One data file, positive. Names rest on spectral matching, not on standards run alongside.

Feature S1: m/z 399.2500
peak(98.9842, 5) H4O4P+
peak(100.1123, 3)
peak(101.0598, 4)
peak(101.0962, 12) C6H13O+
peak(111.0442, 9)
peak(124.9996, 4) C2H6O4P+
peak(129.0546, 8)
peak(143.0104, 15) C2H8O5P+
peak(193.0832, 3)
peak(195.0991, 3)
peak(199.0729, 100) C6H16O5P+
peak(243.0993, 5) C8H20O6P+
peak(251.1255, 3)
peak(267.1205, 6)
peak(296.2962, 3)
peak(299.1621, 35) C12H28O6P+
peak(325.1625, 3)
peak(381.3152, 6)
Result: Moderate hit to Tri(butoxyethyl)phosphate, CCCCOCCOP(=O)(OCCOCCCC)OCCOCCCC; C18H39O7P as [M+H]+. The formula is firmer than the structure. Compound class: Organic acids and derivatives > Organic phosphoric acids and derivatives. Elutes at 4975 s.

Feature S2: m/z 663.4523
peak(383.1408, 9) C22H24O4P+
peak(439.2035, 40) C26H32O4P+
peak(495.2662, 100) C30H40O4P+
peak(551.3286, 17) C34H48O4P+
Result: [M+H]+, C42H63O4P, c1(C(C)(C)C)ccc(OP(=O)(Oc2ccc(C(C)(C)C)cc2C(C)(C)C)Oc2ccc(C(C)(C)C)cc2C(C)(C)C)c(C(C)(C)C)c1, Tris(2,4-di-tert-butylphenyl)phosphate [level 2]. Belongs to Organic acids and derivatives > Organic phosphoric acids and derivatives. Elutes at 5050 s.

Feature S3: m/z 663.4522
peak(312.9230, 3)
peak(383.1416, 8) C22H24O4P+
peak(439.2038, 41) C26H32O4P+
peak(495.2665, 100) C30H40O4P+
peak(551.3288, 16) C34H48O4P+
Result: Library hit: Tris(2,4-di-tert-butylphenyl)phosphate; C42H63O4P; [M+H]+; CC(C)(C)c1ccc(OP(=O)(Oc2ccc(C(C)(C)C)cc2C(C)(C)C)Oc2ccc(C(C)(C)C)cc2C(C)(C)C)c(C(C)(C)C)c1. Compound class: Organic acids and derivatives / Organic phosphoric acids and derivatives. Elutes at 5236 s.

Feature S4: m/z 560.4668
peak(100.1122, 100) C6H14N+
peak(109.1013, 8) C8H13+
peak(154.8161, 4)
peak(462.2205, 4)
Result: Ion formula C35H62NO4+; adduct and structure open. (p = 0.91). Elutes at 5034 s.

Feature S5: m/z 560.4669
peak(100.1123, 100) C6H14N+
peak(114.9947, 4)
peak(121.0320, 4)
peak(121.1012, 5) C9H13+
peak(123.0812, 4)
peak(123.1159, 5)
peak(195.1022, 5) C11H15O3+
peak(249.1900, 4)
peak(327.2832, 4)
peak(334.2288, 3)
peak(387.1458, 4)
Result: Ion formula C35H62NO4+; adduct and structure open. (p = 0.94). Elutes at 4911 s.

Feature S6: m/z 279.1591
peak(95.0857, 35) C7H11+
peak(97.0647, 13) C6H9O+
peak(107.0858, 13) C8H11+
peak(109.1012, 44) C8H13+
peak(116.9680, 19)
peak(121.1014, 31) C9H13+
peak(123.0805, 33) C8H11O+
peak(123.1167, 27) C9H15+
peak(135.1168, 19) C10H15+
peak(137.0961, 53) C9H13O+
peak(139.1120, 15) C9H15O+
peak(149.0233, 100) C8H5O3+
peak(149.1322, 16) C11H17+
peak(151.1115, 15) C10H15O+
peak(201.0464, 45)
peak(219.0567, 33)
peak(261.1646, 15)
peak(261.2172, 15)
Result: C16H23O4+; most likely C16H22O4 as [M+H]+. No structure assigned. Likely class: Benzene and substituted derivatives. (p = 0.99). Elutes at 4915 s.
Chance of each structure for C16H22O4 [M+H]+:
Dibutyl phthalate, CCCCOC(=O)c1ccccc1C(=O)OCCCC, p=20%
Diisobutyl phthalate, CC(C)COC(=O)c1ccccc1C(=O)OCC(C)C, p=6%
MEHP, CCCCC(CC)COC(=O)c1ccccc1C(=O)O, p=3%
none of these, p=71%

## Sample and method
Organism: Mus musculus
Mass spectrometer: LTQ Orbitrap Velos
Study design: Mouse lungs were collected after infection with wild-type H7N9 influenza virus, mutant H7N9 viruses or mock inoculum. Lipidomics was measured at 1, 2, 4 and 7 days post infection to follow the host lipid response over time.
Time: 7 days
Material: lung
Method: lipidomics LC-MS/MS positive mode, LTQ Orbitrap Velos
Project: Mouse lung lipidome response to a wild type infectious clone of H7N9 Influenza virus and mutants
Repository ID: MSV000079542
